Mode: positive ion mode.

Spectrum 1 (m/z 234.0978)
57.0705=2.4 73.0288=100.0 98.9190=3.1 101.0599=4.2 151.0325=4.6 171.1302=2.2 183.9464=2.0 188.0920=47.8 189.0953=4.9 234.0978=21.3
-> The ion is C9H16NO6+. Likely class: Carboxylic acids and derivatives. (p = 0.99). It comes off at 6.8 min.
Peaks:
234.0978: C9H16NO6+ (precursor)
188.0920: C8H14NO4+
101.0599: C5H9O2+
73.0288: C3H5O2+
Candidates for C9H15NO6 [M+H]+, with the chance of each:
2-[bis(2-formyloxyethyl)amino]ethyl formate, O=COCCN(CCOC=O)CCOC=O: 0.42
3-[bis(2-formyloxyethyl)amino]propanoic acid, O=COCCN(CCOC=O)CCC(=O)O: 0.05
3-[bis(2-carboxyethyl)amino]propanoic acid, O=C(O)CCN(CCC(=O)O)CCC(=O)O: 0.04
none of these: 0.49

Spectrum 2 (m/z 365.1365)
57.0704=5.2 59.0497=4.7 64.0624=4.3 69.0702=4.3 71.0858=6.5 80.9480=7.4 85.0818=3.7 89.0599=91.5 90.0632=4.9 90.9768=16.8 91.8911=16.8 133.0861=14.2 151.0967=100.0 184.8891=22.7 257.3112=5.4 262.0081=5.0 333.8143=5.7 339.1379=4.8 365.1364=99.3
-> The ion is C20H22NaO5+. Likely class: Benzene and substituted derivatives. Another ion of the same compound would help confirm this. (p = 0.95). It comes off at 6.8 min.
Peaks:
365.1364: C20H22NaO5+ (precursor)
151.0967: C6H15O4+
71.0858: C5H11+
69.0702: C5H9+
59.0497: C3H7O+
57.0704: C4H9+

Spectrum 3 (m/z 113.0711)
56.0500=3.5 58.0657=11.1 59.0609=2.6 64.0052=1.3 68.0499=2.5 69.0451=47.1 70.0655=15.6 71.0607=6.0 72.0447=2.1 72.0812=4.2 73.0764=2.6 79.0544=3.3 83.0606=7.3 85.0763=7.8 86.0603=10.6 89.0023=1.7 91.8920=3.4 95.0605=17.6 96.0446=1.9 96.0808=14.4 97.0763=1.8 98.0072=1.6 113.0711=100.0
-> Likely formula C5H8N2O ([M+H]+, ion C5H9N2O+). (p = 0.83). It comes off at 6.8 min.
Peaks:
113.0711: C5H9N2O+ (precursor)
96.0446: C5H6NO+
95.0605: C5H7N2+
86.0603: C4H8NO+
85.0763: C4H9N2+
83.0606: C4H7N2+
72.0447: C3H6NO+
71.0607: C3H7N2+
70.0655: C4H8N+
69.0451: C3H5N2+
68.0499: C4H6N+
59.0609: C2H7N2+
58.0657: C3H8N+
56.0500: C3H6N+
Candidates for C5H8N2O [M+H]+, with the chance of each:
OCCn1ccnc1: 0.14
none of these: 0.86

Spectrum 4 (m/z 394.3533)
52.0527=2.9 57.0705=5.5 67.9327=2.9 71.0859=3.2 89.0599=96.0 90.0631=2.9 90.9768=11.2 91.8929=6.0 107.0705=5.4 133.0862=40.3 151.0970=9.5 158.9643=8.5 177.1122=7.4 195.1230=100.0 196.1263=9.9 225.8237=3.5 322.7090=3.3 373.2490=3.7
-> Likely formula C21H44O5 ([M+NH4]+, ion C21H48NO5+). Likely class: Organooxygen compounds. (p = 0.97). It comes off at 6.9 min.
Peaks:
195.1230: C8H19O5+
151.0970: C6H15O4+
107.0705: C4H11O3+
57.0705: C4H9+
Candidates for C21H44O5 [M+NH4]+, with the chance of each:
2-[2-[2-(2-tridecoxyethoxy)ethoxy]ethoxy]ethanol, CCCCCCCCCCCCCOCCOCCOCCOCCO: 0.13
2-[2-[2-(2-tridecan-7-yloxyethoxy)ethoxy]ethoxy]ethanol, CCCCCCC(CCCCCC)OCCOCCOCCOCCO: 0.06
CCCCCCCCCCCC(C)OCCOCCOCCOCCO (in silico): 0.04
none of these: 0.77

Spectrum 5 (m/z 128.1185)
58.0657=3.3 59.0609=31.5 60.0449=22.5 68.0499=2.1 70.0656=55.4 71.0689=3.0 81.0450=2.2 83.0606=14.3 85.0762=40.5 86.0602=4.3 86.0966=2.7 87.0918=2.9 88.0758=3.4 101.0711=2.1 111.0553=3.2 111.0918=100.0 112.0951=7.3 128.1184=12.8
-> The ion is C6H14N3+. (p = 1.00). It comes off at 7.0 min.
Peaks:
128.1184: C6H14N3+ (precursor)
111.0918: C6H11N2+
85.0762: C4H9N2+
83.0606: C4H7N2+
70.0656: C4H8N+
59.0609: C2H7N2+
Candidates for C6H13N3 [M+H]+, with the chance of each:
2-(2-methyl-4,5-dihydroimidazol-1-yl)ethanamine, CC1=NCCN1CCN: 0.10
none of these: 0.90

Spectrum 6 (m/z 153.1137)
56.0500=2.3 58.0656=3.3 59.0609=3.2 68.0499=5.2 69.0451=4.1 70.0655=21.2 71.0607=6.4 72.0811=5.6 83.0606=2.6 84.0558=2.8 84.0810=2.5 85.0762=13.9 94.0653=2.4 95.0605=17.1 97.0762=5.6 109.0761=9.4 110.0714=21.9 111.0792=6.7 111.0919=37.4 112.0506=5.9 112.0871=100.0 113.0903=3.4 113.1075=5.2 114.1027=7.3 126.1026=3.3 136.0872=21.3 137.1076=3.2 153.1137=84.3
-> The ion is C7H13N4+. (p = 0.98). It comes off at 7.0 min.
Peaks:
153.1137: C7H13N4+ (precursor)
136.0872: C7H10N3+
114.1027: C5H12N3+
113.1075: C6H13N2+
112.0871: C5H10N3+
111.0919: C6H11N2+
110.0714: C5H8N3+
109.0761: C6H9N2+
97.0762: C5H9N2+
95.0605: C5H7N2+
85.0762: C4H9N2+
72.0811: C4H10N+
71.0607: C3H7N2+
70.0655: C4H8N+
69.0451: C3H5N2+
68.0499: C4H6N+

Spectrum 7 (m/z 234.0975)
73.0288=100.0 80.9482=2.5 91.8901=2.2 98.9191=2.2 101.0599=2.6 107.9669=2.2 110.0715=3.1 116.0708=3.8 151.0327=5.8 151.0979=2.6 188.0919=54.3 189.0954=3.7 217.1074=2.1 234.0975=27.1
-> The ion is C9H16NO6+. (p = 0.99). It comes off at 7.0 min.
Peaks:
234.0975: C9H16NO6+ (precursor)
188.0919: C8H14NO4+
73.0288: C3H5O2+
Candidates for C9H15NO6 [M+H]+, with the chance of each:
2-[bis(2-formyloxyethyl)amino]ethyl formate, O=COCCN(CCOC=O)CCOC=O: 0.42
3-[bis(2-formyloxyethyl)amino]propanoic acid, O=COCCN(CCOC=O)CCC(=O)O: 0.05
3-[bis(2-carboxyethyl)amino]propanoic acid, O=C(O)CCN(CCC(=O)O)CCC(=O)O: 0.04
none of these: 0.49

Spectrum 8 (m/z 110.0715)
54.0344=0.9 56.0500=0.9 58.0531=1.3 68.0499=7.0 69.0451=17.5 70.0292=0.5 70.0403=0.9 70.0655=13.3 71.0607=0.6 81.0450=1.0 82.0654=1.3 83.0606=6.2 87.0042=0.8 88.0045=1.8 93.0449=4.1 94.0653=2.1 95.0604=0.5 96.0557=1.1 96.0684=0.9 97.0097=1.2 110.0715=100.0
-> The ion is C5H8N3+. (p = 1.00). It comes off at 7.0 min.
Peaks:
110.0715: C5H8N3+ (precursor)
96.0557: C4H6N3+
93.0449: C5H5N2+
83.0606: C4H7N2+
81.0450: C4H5N2+
70.0655: C4H8N+
69.0451: C3H5N2+
68.0499: C4H6N+
56.0500: C3H6N+
54.0344: C3H4N+

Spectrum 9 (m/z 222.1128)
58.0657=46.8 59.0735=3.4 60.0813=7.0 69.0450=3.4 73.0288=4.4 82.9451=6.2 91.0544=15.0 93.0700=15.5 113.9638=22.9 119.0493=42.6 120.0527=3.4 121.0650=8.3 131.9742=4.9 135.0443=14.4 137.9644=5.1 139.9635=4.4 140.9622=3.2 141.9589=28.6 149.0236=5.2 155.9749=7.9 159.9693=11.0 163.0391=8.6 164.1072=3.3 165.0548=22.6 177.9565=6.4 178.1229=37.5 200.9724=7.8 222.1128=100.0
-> The ion is C12H16NO3+. (p = 1.00). It comes off at 7.0 min.
Peaks:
222.1128: C12H16NO3+ (precursor)
178.1229: C11H16NO+
165.0548: C9H9O3+
164.1072: C10H14NO+
163.0391: C9H7O3+
149.0236: C8H5O3+
135.0443: C8H7O2+
121.0650: C8H9O+
119.0493: C8H7O+
93.0700: C7H9+
91.0544: C7H7+
73.0288: C3H5O2+
60.0813: C3H10N+
58.0657: C3H8N+

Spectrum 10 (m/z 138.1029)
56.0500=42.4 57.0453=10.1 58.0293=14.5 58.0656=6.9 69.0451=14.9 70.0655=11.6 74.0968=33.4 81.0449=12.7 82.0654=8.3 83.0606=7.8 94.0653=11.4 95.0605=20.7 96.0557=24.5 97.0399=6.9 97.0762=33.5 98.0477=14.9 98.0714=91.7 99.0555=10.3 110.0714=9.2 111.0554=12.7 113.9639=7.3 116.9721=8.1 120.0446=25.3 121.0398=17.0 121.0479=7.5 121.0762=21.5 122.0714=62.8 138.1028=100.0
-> The ion is C7H12N3+. (p = 0.98). It comes off at 7.0 min.
Peaks:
138.1028: C7H12N3+ (precursor)
122.0714: C6H8N3+
121.0762: C7H9N2+
110.0714: C5H8N3+
98.0714: C4H8N3+
97.0762: C5H9N2+
96.0557: C4H6N3+
95.0605: C5H7N2+
94.0653: C6H8N+
83.0606: C4H7N2+
82.0654: C5H8N+
81.0449: C4H5N2+
70.0655: C4H8N+
69.0451: C3H5N2+
58.0656: C3H8N+
57.0453: C2H5N2+
56.0500: C3H6N+

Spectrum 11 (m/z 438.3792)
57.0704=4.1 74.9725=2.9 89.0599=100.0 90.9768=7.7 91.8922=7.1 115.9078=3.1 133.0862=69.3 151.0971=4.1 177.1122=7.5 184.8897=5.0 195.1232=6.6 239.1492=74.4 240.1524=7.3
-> Likely formula C23H48O6 ([M+NH4]+, ion C23H52NO6+). Likely class: Organooxygen compounds. (p = 0.90). It comes off at 7.0 min.
Peaks:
239.1492: C10H23O6+
195.1232: C8H19O5+
151.0971: C6H15O4+
57.0704: C4H9+
Candidates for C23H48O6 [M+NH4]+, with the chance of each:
2-[2-[2-[2-(2-tridecoxyethoxy)ethoxy]ethoxy]ethoxy]ethanol, CCCCCCCCCCCCCOCCOCCOCCOCCOCCO: 0.13
CCCCCCCCCCCC(C)OCCOCCOCCOCCOCCO (in silico): 0.08
CCCCCCCC(CCCCC)OCCOCCOCCOCCOCCO: 0.03
none of these: 0.76

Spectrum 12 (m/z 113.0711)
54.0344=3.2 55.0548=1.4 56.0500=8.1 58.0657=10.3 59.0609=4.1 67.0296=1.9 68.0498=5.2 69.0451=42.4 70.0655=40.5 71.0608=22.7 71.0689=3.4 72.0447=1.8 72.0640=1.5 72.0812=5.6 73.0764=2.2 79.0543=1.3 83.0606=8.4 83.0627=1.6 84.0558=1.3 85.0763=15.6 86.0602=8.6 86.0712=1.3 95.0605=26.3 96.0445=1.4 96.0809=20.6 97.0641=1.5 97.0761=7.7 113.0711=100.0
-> Likely formula C5H8N2O ([M+H]+, ion C5H9N2O+). (p = 0.82). It comes off at 7.0 min.
Peaks:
113.0711: C5H9N2O+ (precursor)
95.0605: C5H7N2+
86.0602: C4H8NO+
85.0763: C4H9N2+
83.0606: C4H7N2+
72.0447: C3H6NO+
71.0608: C3H7N2+
70.0655: C4H8N+
69.0451: C3H5N2+
68.0498: C4H6N+
67.0296: C3H3N2+
59.0609: C2H7N2+
58.0657: C3H8N+
56.0500: C3H6N+
54.0344: C3H4N+
Candidates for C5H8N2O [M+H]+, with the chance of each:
OCCn1ccnc1: 0.14
none of these: 0.86

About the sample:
Instrument: Q Exactive
Run type: blank
Method: C18 positive mode DDA Q Exactive
Study: Maternal Infant Mouse Antibiotics
Keywords: antibiotics, milk
